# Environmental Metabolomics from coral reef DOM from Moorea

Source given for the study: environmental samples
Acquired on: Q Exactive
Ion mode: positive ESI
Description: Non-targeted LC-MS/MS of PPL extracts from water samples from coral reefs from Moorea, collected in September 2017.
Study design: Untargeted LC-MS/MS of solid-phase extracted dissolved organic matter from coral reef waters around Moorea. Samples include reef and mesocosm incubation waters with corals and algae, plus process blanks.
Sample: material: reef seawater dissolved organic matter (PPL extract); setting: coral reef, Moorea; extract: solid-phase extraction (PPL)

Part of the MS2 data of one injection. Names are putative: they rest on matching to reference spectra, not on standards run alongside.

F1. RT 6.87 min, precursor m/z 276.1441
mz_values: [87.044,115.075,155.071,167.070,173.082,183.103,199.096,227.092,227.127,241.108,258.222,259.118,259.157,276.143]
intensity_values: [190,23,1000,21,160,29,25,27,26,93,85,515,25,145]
ann: ["C4H7O2+",null,"C8H11O3+",null,"C8H13O4+",null,null,null,null,"C12H17O5+ (loss of H2O + NH3)",null,"C12H19O6+ (loss of NH3)",null,"C12H22NO6+ precursor"]
Composition C12H22NO6+; not identified further. Estimated probability 1.00.

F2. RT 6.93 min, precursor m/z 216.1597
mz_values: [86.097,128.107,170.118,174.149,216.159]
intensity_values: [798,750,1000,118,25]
ann: ["C5H12N+","C7H14NO+ (piece *CN(CCCC)C(C)=O)","C9H16NO2+ (loss of C2H6O)","C9H20NO2+ (loss of C2H2O)","C11H22NO3+ precursor"]
Ethyl 3-(N-butylacetamido)propionate, CCCCN(CCC(=O)OCC)C(C)=O; C11H21NO3, [M+H]+. No standard was run. Estimated probability 0.96.
Ranked candidates for C11H21NO3 [M+H]+: Ethyl 3-(N-butylacetamido)propionate, CCCCN(CCC(=O)OCC)C(C)=O, p=0.96; something else, p=0.04

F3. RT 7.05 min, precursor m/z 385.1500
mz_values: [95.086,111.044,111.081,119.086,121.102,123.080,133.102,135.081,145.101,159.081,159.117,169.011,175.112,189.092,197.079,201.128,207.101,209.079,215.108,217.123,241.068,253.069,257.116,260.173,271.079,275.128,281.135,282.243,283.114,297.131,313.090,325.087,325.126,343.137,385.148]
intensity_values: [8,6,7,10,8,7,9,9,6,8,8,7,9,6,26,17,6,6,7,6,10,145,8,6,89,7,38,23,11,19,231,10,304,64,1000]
No annotation.

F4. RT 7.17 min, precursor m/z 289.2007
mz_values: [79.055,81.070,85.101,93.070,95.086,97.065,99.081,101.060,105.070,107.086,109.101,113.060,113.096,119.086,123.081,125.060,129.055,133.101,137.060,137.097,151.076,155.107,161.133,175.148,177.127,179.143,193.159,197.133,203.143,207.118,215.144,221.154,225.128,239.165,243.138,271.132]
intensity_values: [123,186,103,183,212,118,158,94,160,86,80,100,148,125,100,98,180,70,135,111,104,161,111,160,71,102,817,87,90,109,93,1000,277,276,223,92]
ann: ["C6H7+","C6H9+","C6H13+","C7H9+","C7H11+","C6H9O+","C6H11O+","C5H9O2+","C8H9+","C8H11+","C8H13+","C6H9O2+","C7H13O+","C9H11+","C8H11O+","C7H9O2+","C6H9O3+","C10H13+","C8H9O2+","C9H13O+","C9H11O2+","C9H15O2+","C12H17+","C13H19+","C12H17O+","C12H19O+","C13H21O+ (loss of C2H8O4)",null,"C14H19O+ (loss of CH10O4)",null,null,"C14H21O2+ (loss of CH8O3)",null,"C14H23O3+ (loss of CH6O2)",null,null]
C15H29O5+; most likely C15H28O5 as [M+H]+. No structure assigned. Estimated probability 0.97.

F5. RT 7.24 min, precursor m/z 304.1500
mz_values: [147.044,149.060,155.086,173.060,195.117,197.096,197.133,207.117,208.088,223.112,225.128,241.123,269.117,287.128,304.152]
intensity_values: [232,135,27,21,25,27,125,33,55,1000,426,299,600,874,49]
No confident match or formula.

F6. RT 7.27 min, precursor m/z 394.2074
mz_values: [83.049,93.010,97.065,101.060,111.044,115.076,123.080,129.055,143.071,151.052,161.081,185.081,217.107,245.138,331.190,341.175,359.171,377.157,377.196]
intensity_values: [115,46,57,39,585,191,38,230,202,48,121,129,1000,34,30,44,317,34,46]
ann: ["C5H7O+",null,"C6H9O+",null,"C6H7O2+","C6H11O2+",null,"C6H9O3+","C7H11O3+",null,"C7H13O4+","C9H13O4+","C10H17O5+",null,null,null,"C17H27O8+ (loss of H2O + NH3)",null,null]
C17H32NO9+; most likely C17H28O9 as [M+NH4]+. No structure assigned. Estimated probability 0.99.

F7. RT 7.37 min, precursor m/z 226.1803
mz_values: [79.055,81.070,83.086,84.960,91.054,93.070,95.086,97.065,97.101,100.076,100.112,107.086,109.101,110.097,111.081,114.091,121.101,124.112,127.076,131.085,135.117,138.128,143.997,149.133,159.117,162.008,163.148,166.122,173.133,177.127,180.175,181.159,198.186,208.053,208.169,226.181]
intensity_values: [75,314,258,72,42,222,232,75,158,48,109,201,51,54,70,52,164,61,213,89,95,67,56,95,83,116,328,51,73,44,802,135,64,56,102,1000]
ann: ["C6H7+","C6H9+","C6H11+",null,"C7H7+","C7H9+","C7H11+","C6H9O+","C7H13+","C5H10NO+",null,"C8H11+","C8H13+","C7H12N+","C7H11O+","C6H12NO+","C9H13+","C8H14N+",null,"C10H11+ (loss of C3H13NO2)","C10H15+ (loss of C3H9NO2)","C9H16N+ (loss of C4H8O2)",null,"C11H17+ (loss of C2H7NO2)",null,null,"C12H19+ (loss of CH5NO2)",null,"C13H17+ (loss of 2 H2O + NH3)",null,"C12H22N+ (loss of CH2O2)","C12H21O+ (loss of CH3NO)",null,null,"C13H22NO+ (loss of H2O)","C13H24NO2+ precursor"]
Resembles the [M+H-H2O]+ spectrum of Brassylic acid (O=C(O)CCCCCCCCCCCC(=O)O, m/z 227.1642); the precursor differs by +HN -O. That gives C13H24NO2+. Treat the relationship as a lead only.

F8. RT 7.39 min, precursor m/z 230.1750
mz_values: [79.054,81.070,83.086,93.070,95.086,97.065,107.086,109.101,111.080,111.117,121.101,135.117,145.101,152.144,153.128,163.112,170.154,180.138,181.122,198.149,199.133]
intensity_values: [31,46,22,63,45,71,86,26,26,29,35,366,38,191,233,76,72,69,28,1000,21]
ann: [null,"C6H9+",null,"C7H9+","C7H11+","C6H9O+","C8H11+",null,null,null,null,"C10H15+ (loss of C2H9NO3)",null,"C10H18N+ (loss of C2H6O3)","C10H17O+ (loss of C2H7NO2)","C11H15O+ (loss of CH9NO2)","C10H20NO+ (loss of C2H4O2)","C11H18NO+ (loss of CH6O2)",null,"C11H20NO2+ (loss of CH4O)",null]
C12H24NO3+; most likely C12H23NO3 as [M+H]+. No structure assigned. Class: Fatty Acyls. Estimated probability 1.00.

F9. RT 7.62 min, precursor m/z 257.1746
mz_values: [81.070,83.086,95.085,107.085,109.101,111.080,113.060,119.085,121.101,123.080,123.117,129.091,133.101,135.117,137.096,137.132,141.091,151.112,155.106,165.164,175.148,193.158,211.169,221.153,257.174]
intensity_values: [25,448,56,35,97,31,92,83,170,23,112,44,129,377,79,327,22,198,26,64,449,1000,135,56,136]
ann: [null,"C6H11+","C7H11+",null,"C8H13+",null,"C6H9O2+","C9H11+","C9H13+",null,"C9H15+","C7H13O2+","C10H13+","C10H15+","C9H13O+","C10H17+",null,"C10H15O+",null,"C12H21+ (loss of C2H4O4)","C13H19+ (loss of CH6O4)","C13H21O+ (loss of CH2O2 + H2O)","C13H23O2+ (loss of CH2O2)","C14H21O2+ (loss of 2 H2O)","C14H25O4+ precursor"]
Composition C14H25O4+; not identified further. Estimated probability 1.00.

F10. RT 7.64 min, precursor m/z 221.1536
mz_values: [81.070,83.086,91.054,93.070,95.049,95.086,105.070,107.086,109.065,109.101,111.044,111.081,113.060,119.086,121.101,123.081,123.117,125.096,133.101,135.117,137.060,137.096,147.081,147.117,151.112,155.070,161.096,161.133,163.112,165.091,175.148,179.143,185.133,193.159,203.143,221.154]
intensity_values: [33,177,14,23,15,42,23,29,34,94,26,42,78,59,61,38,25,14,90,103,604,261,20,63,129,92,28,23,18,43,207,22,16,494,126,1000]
ann: ["C6H9+","C6H11+",null,null,null,"C7H11+",null,"C8H11+","C7H9O+","C8H13+","C6H7O2+","C7H11O+","C6H9O2+","C9H11+","C9H13+","C8H11O+ (loss of C6H10O)","C9H15+ (loss of C5H6O2)",null,"C10H13+ (loss of C4H8O2)","C10H15+ (loss of C4H6O2)","C8H9O2+ (loss of C6H12)","C9H13O+ (loss of C5H8O)",null,"C11H15+ (loss of C3H6O2)","C10H15O+ (loss of C4H6O)",null,"C11H13O+ (loss of C3H8O)",null,null,"C10H13O2+ (loss of C4H8)","C13H19+ (loss of CH2O2)",null,null,"C13H21O+ (loss of CO)","C14H19O+ (loss of H2O)","C14H21O2+ precursor"]
Composition C14H21O2+; not identified further. Estimated probability 1.00.

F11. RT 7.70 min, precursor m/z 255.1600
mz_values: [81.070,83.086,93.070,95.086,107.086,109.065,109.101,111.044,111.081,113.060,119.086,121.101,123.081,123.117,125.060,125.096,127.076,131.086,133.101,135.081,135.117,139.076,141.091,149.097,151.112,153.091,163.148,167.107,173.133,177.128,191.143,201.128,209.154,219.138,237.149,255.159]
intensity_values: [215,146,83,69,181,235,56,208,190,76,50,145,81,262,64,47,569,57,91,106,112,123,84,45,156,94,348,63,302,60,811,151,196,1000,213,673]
ann: ["C6H9+","C6H11+","C7H9+","C7H11+","C8H11+","C7H9O+","C8H13+","C6H7O2+","C7H11O+","C6H9O2+","C9H11+","C9H13+","C8H11O+","C9H15+","C7H9O2+","C8H13O+","C7H11O2+","C10H11+","C10H13+","C9H11O+","C10H15+","C8H11O2+","C8H13O2+","C10H13O+","C10H15O+","C9H13O2+","C12H19+ (loss of C2H4O4)","C10H15O2+ (loss of C4H8O2)","C13H17+ (loss of CH6O4)","C12H17O+ (loss of C2H6O3)","C13H19O+ (loss of CH2O2 + H2O)","C14H17O+ (loss of 3 H2O)","C13H21O2+ (loss of CH2O2)","C14H19O2+ (loss of 2 H2O)","C14H21O3+ (loss of H2O)","C14H23O4+ precursor"]
Composition C14H23O4+; not identified further. Estimated probability 1.00.

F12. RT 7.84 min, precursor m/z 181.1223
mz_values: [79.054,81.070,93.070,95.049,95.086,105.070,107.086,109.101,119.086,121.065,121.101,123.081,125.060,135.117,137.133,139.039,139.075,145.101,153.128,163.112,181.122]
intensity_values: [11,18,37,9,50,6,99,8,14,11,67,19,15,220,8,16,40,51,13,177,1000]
ann: [null,"C6H9+","C7H9+ (loss of C4H8O2)",null,"C7H11+ (loss of C4H6O2)",null,"C8H11+ (loss of C3H6O2)","C8H13+ (loss of C3H4O2)","C9H11+ (loss of C2H6O2)",null,"C9H13+ (loss of C2H4O2)","C8H11O+ (loss of C3H6O)","C7H9O2+ (loss of C4H8)","C10H15+ (loss of CH2O2)","C10H17+ (loss of CO2)",null,"C8H11O2+ (loss of C3H6)","C11H13+ (loss of 2 H2O)","C10H17O+ (loss of CO)","C11H15O+ (loss of H2O)","C11H17O2+ precursor"]
Neutral formula C11H16O2 ([M+H]+); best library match Dihydroactinidiolide, SMILES CC1(C)CCCC2(C)OC(=O)C=C12. Isomers are not excluded.

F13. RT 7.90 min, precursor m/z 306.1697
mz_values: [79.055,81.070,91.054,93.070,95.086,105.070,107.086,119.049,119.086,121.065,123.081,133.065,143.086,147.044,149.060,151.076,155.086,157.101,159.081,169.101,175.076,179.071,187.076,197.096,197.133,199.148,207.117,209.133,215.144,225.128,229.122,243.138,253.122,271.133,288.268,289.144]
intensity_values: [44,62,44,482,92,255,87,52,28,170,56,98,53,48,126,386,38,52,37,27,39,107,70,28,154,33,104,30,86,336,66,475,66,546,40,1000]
ann: ["C6H7+","C6H9+","C7H7+","C7H9+","C7H11+","C8H9+","C8H11+","C8H7O+",null,"C8H9O+","C8H11O+","C9H9O+","C11H11+","C9H7O2+","C9H9O2+","C9H11O2+",null,"C12H13+",null,null,null,"C10H11O3+","C12H11O2+",null,"C15H17+",null,"C16H15+ (loss of CH9NO4)",null,"C15H19O+ (loss of C2H5NO3)","C16H17O+ (loss of CH7NO3)","C15H17O2+ (loss of C2H7NO2)","C16H19O2+ (loss of CH5NO2)","C17H17O2+ (loss of 2 H2O + NH3)","C17H19O3+ (loss of H2O + NH3)",null,"C17H21O4+ (loss of NH3)"]
C17H24NO4+; most likely C17H20O4 as [M+NH4]+. No structure assigned. Estimated probability 0.98.

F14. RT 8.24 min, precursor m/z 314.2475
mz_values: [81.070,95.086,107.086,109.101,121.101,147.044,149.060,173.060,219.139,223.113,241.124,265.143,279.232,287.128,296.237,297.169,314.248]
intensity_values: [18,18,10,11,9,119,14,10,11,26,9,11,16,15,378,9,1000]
Unknown.

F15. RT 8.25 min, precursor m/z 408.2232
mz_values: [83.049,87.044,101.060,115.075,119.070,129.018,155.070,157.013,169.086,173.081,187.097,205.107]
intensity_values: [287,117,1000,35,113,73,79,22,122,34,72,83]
ann: ["C5H7O+","C4H7O2+","C5H9O2+",null,"C5H11O3+","C5H5O4+","C8H11O3+",null,"C9H13O3+",null,"C9H15O4+","C9H17O5+"]
C18H34NO9+; most likely C18H30O9 as [M+NH4]+. No structure assigned. Estimated probability 0.97.

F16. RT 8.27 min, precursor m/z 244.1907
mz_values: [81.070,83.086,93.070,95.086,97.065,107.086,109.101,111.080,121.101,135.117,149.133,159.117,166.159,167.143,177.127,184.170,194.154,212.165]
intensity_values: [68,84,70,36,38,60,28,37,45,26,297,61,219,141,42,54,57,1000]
ann: ["C6H9+","C6H11+","C7H9+",null,null,"C8H11+",null,null,"C9H13+",null,"C11H17+ (loss of C2H9NO3)","C12H15+ (loss of CH11NO3)","C11H20N+ (loss of C2H6O3)","C11H19O+ (loss of C2H7NO2)","C12H17O+ (loss of CH9NO2)","C11H22NO+ (loss of C2H4O2)","C12H20NO+ (loss of CH6O2)","C12H22NO2+ (loss of CH4O)"]
C13H26NO3+; most likely C13H25NO3 as [M+H]+. No structure assigned. Class: Fatty Acyls. Estimated probability 1.00.

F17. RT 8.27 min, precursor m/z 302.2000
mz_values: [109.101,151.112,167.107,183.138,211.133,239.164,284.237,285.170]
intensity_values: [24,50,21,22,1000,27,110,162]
No annotation.

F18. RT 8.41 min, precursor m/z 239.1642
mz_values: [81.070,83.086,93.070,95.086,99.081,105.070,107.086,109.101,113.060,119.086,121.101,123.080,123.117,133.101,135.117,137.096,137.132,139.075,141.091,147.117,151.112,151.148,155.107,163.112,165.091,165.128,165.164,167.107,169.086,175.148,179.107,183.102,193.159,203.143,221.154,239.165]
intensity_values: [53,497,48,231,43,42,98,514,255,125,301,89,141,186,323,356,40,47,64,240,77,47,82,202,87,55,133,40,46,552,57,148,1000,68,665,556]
ann: ["C6H9+","C6H11+","C7H9+","C7H11+","C6H11O+","C8H9+","C8H11+","C8H13+","C6H9O2+","C9H11+","C9H13+","C8H11O+","C9H15+","C10H13+","C10H15+","C9H13O+",null,"C8H11O2+","C8H13O2+ (loss of C6H10O)","C11H15+ (loss of C3H8O3)","C10H15O+ (loss of C4H8O2)","C11H19+ (loss of C3H4O3)","C9H15O2+ (loss of C5H8O)","C11H15O+ (loss of C3H8O2)","C10H13O2+ (loss of C4H10O)","C11H17O+ (loss of C3H6O2)","C12H21+ (loss of C2H2O3)",null,"C9H13O3+ (loss of C5H10)","C13H19+ (loss of CH2O2 + H2O)","C11H15O2+ (loss of C3H8O)","C10H15O3+ (loss of C4H8)","C13H21O+ (loss of CH2O2)","C14H19O+ (loss of 2 H2O)","C14H21O2+ (loss of H2O)","C14H23O3+ precursor"]
Composition C14H23O3+; not identified further. Estimated probability 1.00.
